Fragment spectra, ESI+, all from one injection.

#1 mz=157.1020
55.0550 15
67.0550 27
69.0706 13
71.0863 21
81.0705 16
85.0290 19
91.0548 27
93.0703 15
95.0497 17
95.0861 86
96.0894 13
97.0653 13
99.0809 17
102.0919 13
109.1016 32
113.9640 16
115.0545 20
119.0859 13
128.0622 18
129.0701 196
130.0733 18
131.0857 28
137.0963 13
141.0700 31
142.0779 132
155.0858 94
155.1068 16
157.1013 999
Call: Composition C12H13+; not identified further. May be an in-source fragment. Estimated probability 0.99. Observed at 8.7 min.
Peak formulas, by exact mass: 157.1013: C12H13+ (precursor); 142.0779: C11H10+•; 141.0700: C11H9+ loss of CH4; 131.0857: C10H11+ loss of C2H2; 129.0701: C10H9+ loss of C2H4; 119.0859: C9H11+ loss of C3H2; 115.0545: C9H7+ loss of C3H6; 93.0703: C7H9+ loss of C5H4; 91.0548: C7H7+ loss of C5H6; 81.0705: C6H9+ loss of C6H4; 69.0706: C5H9+ loss of C7H4; 67.0550: C5H7+ loss of C7H6; 55.0550: C4H7+

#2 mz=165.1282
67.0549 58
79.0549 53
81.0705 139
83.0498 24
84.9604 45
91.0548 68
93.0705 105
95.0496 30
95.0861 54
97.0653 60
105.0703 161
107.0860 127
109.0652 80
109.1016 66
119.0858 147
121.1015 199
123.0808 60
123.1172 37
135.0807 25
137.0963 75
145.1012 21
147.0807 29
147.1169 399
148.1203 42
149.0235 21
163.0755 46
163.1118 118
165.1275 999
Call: Composition C11H17O+; not identified further. Class: Organooxygen compounds. Estimated probability 1.00. Observed at 8.7 min.
Peak formulas, by exact mass: 165.1275: C11H17O+ (precursor); 147.1169: C11H15+ loss of H2O; 137.0963: C9H13O+ loss of C2H4; 135.0807: C9H11O+ loss of C2H6; 123.1172: C9H15+ loss of C2H2O; 123.0808: C8H11O+ loss of C3H6; 121.1015: C9H13+ loss of C2H4O; 119.0858: C9H11+ loss of C2H6O; 109.1016: C8H13+ loss of C3H4O; 109.0652: C7H9O+ loss of C4H8; 107.0860: C8H11+ loss of C3H6O; 105.0703: C8H9+ loss of C3H8O; 97.0653: C6H9O+ loss of C5H8; 95.0861: C7H11+ loss of C4H6O; 95.0496: C6H7O+ loss of C5H10; 93.0705: C7H9+ loss of C4H8O; 91.0548: C7H7+ loss of C4H10O; 83.0498: C5H7O+ loss of C6H10; 81.0705: C6H9+ loss of C5H8O; 79.0549: C6H7+ loss of C5H10O; 67.0549: C5H7+ loss of C6H10O

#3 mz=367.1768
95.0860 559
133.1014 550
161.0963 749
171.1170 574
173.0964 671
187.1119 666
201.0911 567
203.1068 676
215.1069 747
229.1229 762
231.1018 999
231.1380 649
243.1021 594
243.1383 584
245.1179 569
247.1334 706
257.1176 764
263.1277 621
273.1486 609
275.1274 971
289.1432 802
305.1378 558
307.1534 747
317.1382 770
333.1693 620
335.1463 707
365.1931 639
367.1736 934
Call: Likely formula C19H26O7 ([M+H]+, ion C19H27O7+). Estimated probability 0.91. Observed at 8.8 min.
Peak formulas, by exact mass: 367.1736: C19H27O7+ (precursor); 317.1382: C18H21O5+ loss of CH6O2; 307.1534: C17H23O5+ loss of C2H4O2; 305.1378: C17H21O5+ loss of C2H6O2; 289.1432: C17H21O4+ loss of C2H6O3; 275.1274: C16H19O4+ loss of C3H8O3; 273.1486: C17H21O3+ loss of C2H6O4; 263.1277: C15H19O4+; 257.1176: C16H17O3+; 247.1334: C15H19O3+; 245.1179: C15H17O3+; 243.1383: C16H19O2+; 231.1380: C15H19O2+; 231.1018: C14H15O3+; 229.1229: C15H17O2+; 215.1069: C14H15O2+; 203.1068: C13H15O2+; 201.0911: C13H13O2+; 187.1119: C13H15O+; 173.0964: C12H13O+; 171.1170: C13H15+; 161.0963: C11H13O+; 133.1014: C10H13+; 95.0860: C7H11+

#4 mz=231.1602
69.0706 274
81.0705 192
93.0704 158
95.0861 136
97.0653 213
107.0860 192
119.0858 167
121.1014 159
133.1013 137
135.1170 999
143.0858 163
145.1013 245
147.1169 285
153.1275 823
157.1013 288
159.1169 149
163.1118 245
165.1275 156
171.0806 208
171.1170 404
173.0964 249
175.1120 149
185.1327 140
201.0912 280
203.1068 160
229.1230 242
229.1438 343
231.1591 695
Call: Likely formula C12H22O4 ([M+H]+, ion C12H23O4+). Estimated probability 0.96. Observed at 8.8 min.
Peak formulas, by exact mass: 231.1591: C12H23O4+ (precursor); 165.1275: C11H17O+ loss of CH6O3; 163.1118: C11H15O+ loss of CH8O3; 159.1169: C12H15+ loss of H8O4; 153.1275: C10H17O+ loss of C2H6O3; 147.1169: C11H15+ loss of CH8O4; 145.1013: C11H13+ loss of CH10O4; 143.0858: C11H11+ loss of CH12O4; 135.1170: C10H15+ loss of C2H8O4; 133.1013: C10H13+ loss of C2H10O4; 121.1014: C9H13+; 119.0858: C9H11+; 107.0860: C8H11+; 97.0653: C6H9O+; 95.0861: C7H11+; 93.0704: C7H9+; 81.0705: C6H9+; 69.0706: C5H9+

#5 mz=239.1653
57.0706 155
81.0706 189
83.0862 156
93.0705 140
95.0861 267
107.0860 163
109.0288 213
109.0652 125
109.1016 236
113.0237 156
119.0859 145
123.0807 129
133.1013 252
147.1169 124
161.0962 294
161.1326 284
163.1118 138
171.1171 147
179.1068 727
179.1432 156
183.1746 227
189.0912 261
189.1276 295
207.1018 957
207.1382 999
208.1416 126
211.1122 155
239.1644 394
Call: Composition C14H23O3+; not identified further. Estimated probability 0.99. Observed at 8.8 min.
Peak formulas, by exact mass: 239.1644: C14H23O3+ (precursor); 207.1382: C13H19O2+ loss of CH4O; 189.1276: C13H17O+ loss of CH6O2; 183.1746: C12H23O+ loss of C2O2; 179.1432: C12H19O+ loss of C2H4O2; 179.1068: C11H15O2+ loss of C3H8O; 171.1171: C13H15+ loss of CH8O3; 163.1118: C11H15O+ loss of C3H8O2; 161.1326: C12H17+ loss of C2H6O3; 161.0962: C11H13O+ loss of C3H10O2; 147.1169: C11H15+ loss of C3H8O3; 133.1013: C10H13+; 123.0807: C8H11O+; 119.0859: C9H11+; 113.0237: C5H5O3+; 109.1016: C8H13+; 109.0652: C7H9O+; 109.0288: C6H5O2+; 107.0860: C8H11+; 95.0861: C7H11+; 93.0705: C7H9+; 83.0862: C6H11+; 81.0706: C6H9+; 57.0706: C4H9+

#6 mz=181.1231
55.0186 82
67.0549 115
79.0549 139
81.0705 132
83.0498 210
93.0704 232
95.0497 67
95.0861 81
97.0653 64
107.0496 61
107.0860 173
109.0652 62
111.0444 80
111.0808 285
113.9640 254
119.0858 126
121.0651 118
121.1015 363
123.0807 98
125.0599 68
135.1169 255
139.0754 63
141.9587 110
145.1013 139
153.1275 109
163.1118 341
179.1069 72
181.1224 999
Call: Composition C11H17O2+; not identified further. Estimated probability 1.00. Observed at 8.9 min.
Peak formulas, by exact mass: 181.1224: C11H17O2+ (precursor); 163.1118: C11H15O+ loss of H2O; 153.1275: C10H17O+ loss of CO; 145.1013: C11H13+ loss of 2 H2O; 139.0754: C8H11O2+ loss of C3H6; 135.1169: C10H15+ loss of CH2O2; 125.0599: C7H9O2+ loss of C4H8; 123.0807: C8H11O+ loss of C3H6O; 121.1015: C9H13+ loss of C2H4O2; 121.0651: C8H9O+ loss of C3H8O; 119.0858: C9H11+ loss of C2H6O2; 111.0808: C7H11O+ loss of C4H6O; 111.0444: C6H7O2+ loss of C5H10; 109.0652: C7H9O+ loss of C4H8O; 107.0860: C8H11+ loss of C3H6O2; 107.0496: C7H7O+ loss of C4H10O; 97.0653: C6H9O+ loss of C5H8O; 95.0861: C7H11+ loss of C4H6O2; 95.0497: C6H7O+ loss of C5H10O; 93.0704: C7H9+ loss of C4H8O2; 83.0498: C5H7O+ loss of C6H10O; 81.0705: C6H9+; 79.0549: C6H7+; 67.0549: C5H7+; 55.0186: C3H3O+

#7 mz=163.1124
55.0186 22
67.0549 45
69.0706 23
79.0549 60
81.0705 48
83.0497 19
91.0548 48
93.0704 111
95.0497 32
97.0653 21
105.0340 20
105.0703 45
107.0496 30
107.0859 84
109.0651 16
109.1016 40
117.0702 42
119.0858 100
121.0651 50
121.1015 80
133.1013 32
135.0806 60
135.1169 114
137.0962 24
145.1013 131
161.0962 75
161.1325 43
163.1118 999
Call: Composition C11H15O+; not identified further. Estimated probability 1.00. Co-elutes with scan 6, which gives this ion as a fragment: possibly formed in the source. Observed at 8.9 min.
Peak formulas, by exact mass: 163.1118: C11H15O+ (precursor); 145.1013: C11H13+ loss of H2O; 137.0962: C9H13O+ loss of C2H2; 135.1169: C10H15+ loss of CO; 135.0806: C9H11O+ loss of C2H4; 133.1013: C10H13+ loss of CH2O; 121.1015: C9H13+ loss of C2H2O; 121.0651: C8H9O+ loss of C3H6; 119.0858: C9H11+ loss of C2H4O; 117.0702: C9H9+ loss of C2H6O; 109.1016: C8H13+ loss of C3H2O; 109.0651: C7H9O+ loss of C4H6; 107.0859: C8H11+ loss of C3H4O; 107.0496: C7H7O+ loss of C4H8; 105.0703: C8H9+ loss of C3H6O; 105.0340: C7H5O+ loss of C4H10; 97.0653: C6H9O+ loss of C5H6; 95.0497: C6H7O+ loss of C5H8; 93.0704: C7H9+ loss of C4H6O; 91.0548: C7H7+ loss of C4H8O; 83.0497: C5H7O+ loss of C6H8; 81.0705: C6H9+ loss of C5H6O; 79.0549: C6H7+ loss of C5H8O; 69.0706: C5H9+ loss of C6H6O; 67.0549: C5H7+ loss of C6H8O; 55.0186: C3H3O+

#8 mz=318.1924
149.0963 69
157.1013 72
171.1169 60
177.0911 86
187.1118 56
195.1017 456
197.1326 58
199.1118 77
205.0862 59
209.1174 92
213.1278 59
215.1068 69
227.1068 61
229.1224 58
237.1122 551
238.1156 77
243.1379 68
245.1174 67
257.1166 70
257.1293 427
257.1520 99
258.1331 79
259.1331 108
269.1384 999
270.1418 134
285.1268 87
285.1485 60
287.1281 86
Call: Likely formula C15H24O6 ([M+NH4]+, ion C15H28NO6+). Estimated probability 0.99. Observed at 8.9 min.
Peak formulas, by exact mass: 269.1384: C14H21O5+ loss of CH7NO; 237.1122: C13H17O4+ loss of C2H11NO2; 229.1224: C15H17O2+ loss of H11NO4; 215.1068: C14H15O2+; 209.1174: C12H17O3+; 205.0862: C12H13O3+; 199.1118: C14H15O+; 187.1118: C13H15O+; 171.1169: C13H15+; 157.1013: C12H13+; 149.0963: C10H13O+

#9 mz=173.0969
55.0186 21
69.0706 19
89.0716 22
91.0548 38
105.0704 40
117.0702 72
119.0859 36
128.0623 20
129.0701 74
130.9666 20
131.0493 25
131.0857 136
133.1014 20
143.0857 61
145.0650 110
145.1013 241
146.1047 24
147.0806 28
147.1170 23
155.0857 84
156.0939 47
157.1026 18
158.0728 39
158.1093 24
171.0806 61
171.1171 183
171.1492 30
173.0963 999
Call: Composition C12H13O+; not identified further. Estimated probability 0.99. Observed at 8.9 min.
Peak formulas, by exact mass: 173.0963: C12H13O+ (precursor); 158.0728: C11H10O+•; 156.0939: C12H12+•; 155.0857: C12H11+ loss of H2O; 147.0806: C10H11O+ loss of C2H2; 145.1013: C11H13+ loss of CO; 145.0650: C10H9O+ loss of C2H4; 143.0857: C11H11+ loss of CH2O; 131.0857: C10H11+ loss of C2H2O; 131.0493: C9H7O+ loss of C3H6; 129.0701: C10H9+ loss of C2H4O; 119.0859: C9H11+ loss of C3H2O; 117.0702: C9H9+ loss of C3H4O; 105.0704: C8H9+ loss of C4H4O; 91.0548: C7H7+ loss of C5H6O; 69.0706: C5H9+; 55.0186: C3H3O+

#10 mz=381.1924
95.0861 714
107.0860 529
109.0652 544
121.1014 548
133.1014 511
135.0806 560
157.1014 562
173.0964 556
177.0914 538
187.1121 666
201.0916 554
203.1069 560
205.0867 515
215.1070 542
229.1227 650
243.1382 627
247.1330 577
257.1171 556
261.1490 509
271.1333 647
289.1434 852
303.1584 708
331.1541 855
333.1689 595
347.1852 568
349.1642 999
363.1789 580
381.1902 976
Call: Likely formula C20H28O7 ([M+H]+, ion C20H29O7+). Estimated probability 0.91. Observed at 8.9 min.
Peak formulas, by exact mass: 381.1902: C20H29O7+ (precursor); 349.1642: C19H25O6+ loss of CH4O; 333.1689: C19H25O5+ loss of CH4O2; 331.1541: C19H23O5+ loss of CH6O2; 303.1584: C18H23O4+ loss of C2H6O3; 289.1434: C17H21O4+ loss of C3H8O3; 271.1333: C17H19O3+; 261.1490: C16H21O3+; 247.1330: C15H19O3+; 243.1382: C16H19O2+; 229.1227: C15H17O2+; 215.1070: C14H15O2+; 205.0867: C12H13O3+; 203.1069: C13H15O2+; 201.0916: C13H13O2+; 187.1121: C13H15O+; 177.0914: C11H13O2+; 173.0964: C12H13O+; 157.1014: C12H13+; 135.0806: C9H11O+; 133.1014: C10H13+; 121.1014: C9H13+; 109.0652: C7H9O+; 107.0860: C8H11+; 95.0861: C7H11+

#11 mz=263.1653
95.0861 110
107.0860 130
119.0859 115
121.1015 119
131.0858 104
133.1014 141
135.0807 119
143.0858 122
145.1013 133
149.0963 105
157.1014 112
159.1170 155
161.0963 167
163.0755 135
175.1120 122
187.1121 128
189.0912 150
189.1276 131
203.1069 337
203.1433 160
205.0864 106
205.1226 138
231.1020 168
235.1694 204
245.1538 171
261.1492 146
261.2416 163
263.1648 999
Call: Composition C16H23O3+; not identified further. Estimated probability 1.00. Observed at 8.9 min.
Peak formulas, by exact mass: 263.1648: C16H23O3+ (precursor); 245.1538: C16H21O2+ loss of H2O; 235.1694: C15H23O2+ loss of CO; 205.1226: C13H17O2+ loss of C3H6O; 205.0864: C12H13O3+ loss of C4H10; 203.1433: C14H19O+ loss of C2H4O2; 203.1069: C13H15O2+ loss of C3H8O; 189.1276: C13H17O+ loss of C3H6O2; 189.0912: C12H13O2+ loss of C4H10O; 187.1121: C13H15O+ loss of C3H8O2; 175.1120: C12H15O+ loss of C4H8O2; 163.0755: C10H11O2+; 161.0963: C11H13O+; 159.1170: C12H15+; 157.1014: C12H13+; 149.0963: C10H13O+; 145.1013: C11H13+; 143.0858: C11H11+; 135.0807: C9H11O+; 133.1014: C10H13+; 131.0858: C10H11+; 121.1015: C9H13+; 119.0859: C9H11+; 107.0860: C8H11+; 95.0861: C7H11+

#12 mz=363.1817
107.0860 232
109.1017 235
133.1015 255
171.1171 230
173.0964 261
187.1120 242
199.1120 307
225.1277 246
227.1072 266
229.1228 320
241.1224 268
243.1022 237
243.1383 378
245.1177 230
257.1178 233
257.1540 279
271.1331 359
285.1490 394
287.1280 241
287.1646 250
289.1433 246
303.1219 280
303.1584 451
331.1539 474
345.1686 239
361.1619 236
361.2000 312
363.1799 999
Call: Likely formula C20H26O6 ([M+H]+, ion C20H27O6+). Estimated probability 0.91. Observed at 8.9 min.
Peak formulas, by exact mass: 363.1799: C20H27O6+ (precursor); 345.1686: C20H25O5+ loss of H2O; 331.1539: C19H23O5+ loss of CH4O; 303.1584: C18H23O4+ loss of C2H4O2; 303.1219: C17H19O5+ loss of C3H8O; 289.1433: C17H21O4+ loss of C3H6O2; 287.1646: C18H23O3+ loss of C2H4O3; 287.1280: C17H19O4+ loss of C3H8O2; 285.1490: C18H21O3+ loss of C2H6O3; 271.1331: C17H19O3+ loss of C3H8O3; 257.1540: C17H21O2+; 257.1178: C16H17O3+; 245.1177: C15H17O3+; 243.1383: C16H19O2+; 243.1022: C15H15O3+; 241.1224: C16H17O2+; 229.1228: C15H17O2+; 227.1072: C15H15O2+; 225.1277: C16H17O+; 199.1120: C14H15O+; 187.1120: C13H15O+; 173.0964: C12H13O+; 171.1171: C13H15+; 133.1015: C10H13+; 109.1017: C8H13+; 107.0860: C8H11+

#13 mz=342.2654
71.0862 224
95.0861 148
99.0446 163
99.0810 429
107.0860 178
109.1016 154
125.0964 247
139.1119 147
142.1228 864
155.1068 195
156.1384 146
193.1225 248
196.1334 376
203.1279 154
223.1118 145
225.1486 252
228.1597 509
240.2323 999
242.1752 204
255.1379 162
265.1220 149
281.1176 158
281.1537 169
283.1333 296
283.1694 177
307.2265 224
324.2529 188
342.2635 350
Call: Composition C19H36NO4+; not identified further. Estimated probability 0.94. Observed at 8.9 min.
Peak formulas, by exact mass: 342.2635: C19H36NO4+ (precursor); 324.2529: C19H34NO3+ loss of H2O; 307.2265: C19H31O3+ loss of H2O + NH3; 242.1752: C13H24NO3+; 240.2323: C15H30NO+; 228.1597: C12H22NO3+; 225.1486: C13H21O3+; 203.1279: C10H19O4+; 196.1334: C11H18NO2+; 156.1384: C9H18NO+; 155.1068: C9H15O2+; 139.1119: C9H15O+; 125.0964: C8H13O+; 109.1016: C8H13+; 107.0860: C8H11+; 99.0810: C6H11O+; 99.0446: C5H7O2+; 95.0861: C7H11+; 71.0862: C5H11+

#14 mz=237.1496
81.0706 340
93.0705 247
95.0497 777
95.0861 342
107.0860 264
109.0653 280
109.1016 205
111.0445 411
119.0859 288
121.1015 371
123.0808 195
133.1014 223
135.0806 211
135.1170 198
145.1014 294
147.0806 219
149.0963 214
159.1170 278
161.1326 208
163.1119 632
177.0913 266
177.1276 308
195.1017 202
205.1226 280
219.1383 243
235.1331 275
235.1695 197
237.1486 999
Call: Composition C14H21O3+; not identified further. Estimated probability 1.00. Observed at 8.9 min.
Peak formulas, by exact mass: 237.1486: C14H21O3+ (precursor); 219.1383: C14H19O2+ loss of H2O; 205.1226: C13H17O2+ loss of CH4O; 195.1017: C11H15O3+ loss of C3H6; 177.1276: C12H17O+ loss of C2H4O2; 177.0913: C11H13O2+ loss of C3H8O; 163.1119: C11H15O+ loss of C3H6O2; 161.1326: C12H17+ loss of C2H4O3; 159.1170: C12H15+ loss of C2H6O3; 149.0963: C10H13O+ loss of C4H8O2; 147.0806: C10H11O+ loss of C4H10O2; 145.1014: C11H13+ loss of C3H8O3; 135.1170: C10H15+; 135.0806: C9H11O+; 133.1014: C10H13+; 123.0808: C8H11O+; 121.1015: C9H13+; 119.0859: C9H11+; 111.0445: C6H7O2+; 109.1016: C8H13+; 109.0653: C7H9O+; 107.0860: C8H11+; 95.0861: C7H11+; 95.0497: C6H7O+; 93.0705: C7H9+; 81.0706: C6H9+

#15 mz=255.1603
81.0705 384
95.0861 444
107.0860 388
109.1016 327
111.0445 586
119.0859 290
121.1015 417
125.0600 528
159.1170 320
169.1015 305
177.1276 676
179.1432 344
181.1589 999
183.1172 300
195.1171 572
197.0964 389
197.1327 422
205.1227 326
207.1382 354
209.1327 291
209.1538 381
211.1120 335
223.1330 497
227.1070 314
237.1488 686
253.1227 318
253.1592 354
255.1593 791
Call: Composition C14H23O4+; not identified further. Estimated probability 0.96. Observed at 9.0 min.
Peak formulas, by exact mass: 255.1593: C14H23O4+ (precursor); 237.1488: C14H21O3+ loss of H2O; 223.1330: C13H19O3+ loss of CH4O; 209.1538: C13H21O2+ loss of CH2O2; 207.1382: C13H19O2+ loss of CH4O2; 205.1227: C13H17O2+ loss of CH6O2; 183.1172: C14H15+ loss of H8O4; 181.1589: C12H21O+ loss of C2H2O3; 179.1432: C12H19O+ loss of C2H4O3; 177.1276: C12H17O+ loss of C2H6O3; 169.1015: C13H13+ loss of CH10O4; 159.1170: C12H15+ loss of C2H8O4; 125.0600: C7H9O2+; 121.1015: C9H13+; 119.0859: C9H11+; 111.0445: C6H7O2+; 109.1016: C8H13+; 107.0860: C8H11+; 95.0861: C7H11+; 81.0705: C6H9+

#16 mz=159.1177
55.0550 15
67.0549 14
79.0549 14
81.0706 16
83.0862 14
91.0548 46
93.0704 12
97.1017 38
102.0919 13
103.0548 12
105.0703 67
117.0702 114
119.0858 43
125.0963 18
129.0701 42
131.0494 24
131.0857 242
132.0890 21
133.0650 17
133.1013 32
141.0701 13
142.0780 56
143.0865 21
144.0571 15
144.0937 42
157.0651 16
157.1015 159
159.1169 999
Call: Composition C12H15+; not identified further. Estimated probability 1.00. Observed at 9.0 min.
Peak formulas, by exact mass: 159.1169: C12H15+ (precursor); 144.0937: C11H12+•; 143.0865: C11H11+ loss of CH4; 133.1013: C10H13+ loss of C2H2; 131.0857: C10H11+ loss of C2H4; 129.0701: C10H9+ loss of C2H6; 119.0858: C9H11+ loss of C3H4; 117.0702: C9H9+ loss of C3H6; 105.0703: C8H9+ loss of C4H6; 103.0548: C8H7+ loss of C4H8; 93.0704: C7H9+ loss of C5H6; 91.0548: C7H7+ loss of C5H8; 83.0862: C6H11+ loss of C6H4; 81.0706: C6H9+ loss of C6H6; 79.0549: C6H7+ loss of C6H8; 67.0549: C5H7+ loss of C7H8; 55.0550: C4H7+

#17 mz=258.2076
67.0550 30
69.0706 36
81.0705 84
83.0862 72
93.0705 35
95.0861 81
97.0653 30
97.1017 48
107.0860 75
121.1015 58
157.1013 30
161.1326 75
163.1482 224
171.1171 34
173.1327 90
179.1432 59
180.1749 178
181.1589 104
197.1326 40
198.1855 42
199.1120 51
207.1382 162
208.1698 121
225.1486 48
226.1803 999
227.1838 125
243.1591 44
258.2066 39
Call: Likely formula C14H27NO3 ([M+H]+, ion C14H28NO3+). Class: Fatty Acyls. Estimated probability 0.95. Observed at 9.0 min.
Peak formulas, by exact mass: 258.2066: C14H28NO3+ (precursor); 226.1803: C13H24NO2+ loss of CH4O; 208.1698: C13H22NO+ loss of CH6O2; 198.1855: C12H24NO+ loss of C2H4O2; 181.1589: C12H21O+ loss of C2H7NO2; 180.1749: C12H22N+ loss of C2H6O3; 179.1432: C12H19O+ loss of C2H9NO2; 173.1327: C13H17+ loss of CH11NO3; 163.1482: C12H19+ loss of C2H9NO3; 161.1326: C12H17+ loss of C2H11NO3; 121.1015: C9H13+; 107.0860: C8H11+; 97.1017: C7H13+; 95.0861: C7H11+; 83.0862: C6H11+; 81.0705: C6H9+
Candidates for C14H27NO3 [M+H]+, with the chance of each: COC(=O)CCCCCCCCCCCC(N)=O (in silico) (0.09); 14-amino-14-oxotetradecanoic acid, NC(=O)CCCCCCCCCCCCC(=O)O (in silico) (0.03); something else (0.88)

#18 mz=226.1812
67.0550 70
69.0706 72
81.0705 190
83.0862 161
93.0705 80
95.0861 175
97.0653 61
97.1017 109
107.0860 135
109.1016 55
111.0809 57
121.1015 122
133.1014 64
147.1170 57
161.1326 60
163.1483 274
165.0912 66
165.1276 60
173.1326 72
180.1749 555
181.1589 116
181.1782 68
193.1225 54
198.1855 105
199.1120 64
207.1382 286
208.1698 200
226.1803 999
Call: Composition C13H24NO2+; not identified further. Estimated probability 1.00. May be an in-source fragment of scan 17. Observed at 9.0 min.
Peak formulas, by exact mass: 226.1803: C13H24NO2+ (precursor); 208.1698: C13H22NO+ loss of H2O; 198.1855: C12H24NO+ loss of CO; 181.1589: C12H21O+ loss of CH3NO; 180.1749: C12H22N+ loss of CH2O2; 173.1326: C13H17+ loss of 2 H2O + NH3; 165.1276: C11H17O+ loss of C2H7NO; 163.1483: C12H19+ loss of CH5NO2; 161.1326: C12H17+ loss of CH7NO2; 147.1170: C11H15+ loss of C2H9NO2; 133.1014: C10H13+ loss of C3H11NO2; 121.1015: C9H13+; 111.0809: C7H11O+; 109.1016: C8H13+; 107.0860: C8H11+; 97.1017: C7H13+; 97.0653: C6H9O+; 95.0861: C7H11+; 93.0705: C7H9+; 83.0862: C6H11+; 81.0705: C6H9+; 69.0706: C5H9+; 67.0550: C5H7+

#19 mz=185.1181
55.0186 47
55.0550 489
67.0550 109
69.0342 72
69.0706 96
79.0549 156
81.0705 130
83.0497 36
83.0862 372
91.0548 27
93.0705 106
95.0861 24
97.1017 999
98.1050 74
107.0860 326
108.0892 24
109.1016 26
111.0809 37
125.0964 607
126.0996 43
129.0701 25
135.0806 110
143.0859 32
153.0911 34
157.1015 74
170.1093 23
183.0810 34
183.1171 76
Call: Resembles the [M+H-H2O]+ spectrum of Azelaic acid (O=C(O)CCCCCCCC(=O)O, m/z 171.1016); the precursor differs by +CH2. (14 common, 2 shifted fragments) That gives C10H17O3+. Likely change: one more CH2 (methylated form or homolog). The formula is firmer than the structure. Observed at 9.0 min.
Peak formulas, by exact mass: 135.0806: C9H11O+ loss of CH6O2; 125.0964: C8H13O+ loss of C2H4O2; 111.0809: C7H11O+ loss of C3H6O2; 109.1016: C8H13+ loss of C2H4O3; 107.0860: C8H11+ loss of C2H6O3; 97.1017: C7H13+ loss of C3H4O3; 95.0861: C7H11+ loss of C3H6O3; 93.0705: C7H9+ loss of C3H8O3; 91.0548: C7H7+ loss of C3H10O3; 83.0862: C6H11+; 83.0497: C5H7O+; 81.0705: C6H9+; 79.0549: C6H7+; 69.0706: C5H9+; 69.0342: C4H5O+; 67.0550: C5H7+; 55.0550: C4H7+; 55.0186: C3H3O+

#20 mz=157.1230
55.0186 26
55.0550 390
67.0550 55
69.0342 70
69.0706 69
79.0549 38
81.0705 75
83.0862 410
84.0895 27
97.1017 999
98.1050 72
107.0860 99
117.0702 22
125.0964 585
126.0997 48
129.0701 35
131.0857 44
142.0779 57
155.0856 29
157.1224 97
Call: Composition C9H17O2+; not identified further. Estimated probability 1.00. Observed at 9.0 min.
Peak formulas, by exact mass: 157.1224: C9H17O2+ (precursor); 125.0964: C8H13O+ loss of CH4O; 107.0860: C8H11+ loss of CH6O2; 97.1017: C7H13+ loss of C2H4O2; 83.0862: C6H11+ loss of C3H6O2; 81.0705: C6H9+ loss of C3H8O2; 69.0706: C5H9+ loss of C4H8O2; 69.0342: C4H5O+ loss of C5H12O; 67.0550: C5H7+ loss of C4H10O2; 55.0550: C4H7+

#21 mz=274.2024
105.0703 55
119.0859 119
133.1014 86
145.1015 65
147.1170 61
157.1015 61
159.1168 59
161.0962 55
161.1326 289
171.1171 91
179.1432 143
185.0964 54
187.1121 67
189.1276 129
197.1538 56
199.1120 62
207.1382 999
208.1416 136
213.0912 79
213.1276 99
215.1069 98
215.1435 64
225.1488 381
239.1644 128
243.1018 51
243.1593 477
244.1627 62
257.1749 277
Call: Composition C14H28NO4+; not identified further. Estimated probability 1.00. Observed at 9.0 min.
Peak formulas, by exact mass: 257.1749: C14H25O4+ loss of NH3; 243.1593: C13H23O4+ loss of CH5N; 239.1644: C14H23O3+ loss of H2O + NH3; 225.1488: C13H21O3+ loss of CH7NO; 207.1382: C13H19O2+ loss of CH9NO2; 197.1538: C12H21O2+ loss of C2H7NO2; 189.1276: C13H17O+ loss of CH11NO3; 179.1432: C12H19O+ loss of C2H9NO3; 171.1171: C13H15+; 161.1326: C12H17+; 161.0962: C11H13O+; 159.1168: C12H15+; 157.1015: C12H13+; 147.1170: C11H15+; 145.1015: C11H13+; 133.1014: C10H13+; 119.0859: C9H11+; 105.0703: C8H9+

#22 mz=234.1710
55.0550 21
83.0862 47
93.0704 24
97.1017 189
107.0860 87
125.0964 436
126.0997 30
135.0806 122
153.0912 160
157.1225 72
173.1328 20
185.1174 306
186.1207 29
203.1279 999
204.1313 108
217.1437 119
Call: Composition C11H24NO4+; not identified further. Class: Fatty Acyls. Estimated probability 1.00. Observed at 9.0 min.
Peak formulas, by exact mass: 217.1437: C11H21O4+ loss of NH3; 203.1279: C10H19O4+ loss of CH5N; 185.1174: C10H17O3+ loss of CH7NO; 157.1225: C9H17O2+ loss of C2H7NO2; 153.0912: C9H13O2+ loss of C2H11NO2; 135.0806: C9H11O+ loss of C2H13NO3; 125.0964: C8H13O+; 107.0860: C8H11+; 97.1017: C7H13+; 83.0862: C6H11+

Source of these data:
Listed for the study as a whole: Synechococcus, environmental samples
Acquired on: Q Exactive HF-X
Preparation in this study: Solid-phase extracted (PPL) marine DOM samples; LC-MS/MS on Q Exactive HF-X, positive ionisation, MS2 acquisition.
Method: positive mode, MS2, Q Exactive HF-X
Data set: DOM Interlab-LCMS 2021 - lab 18
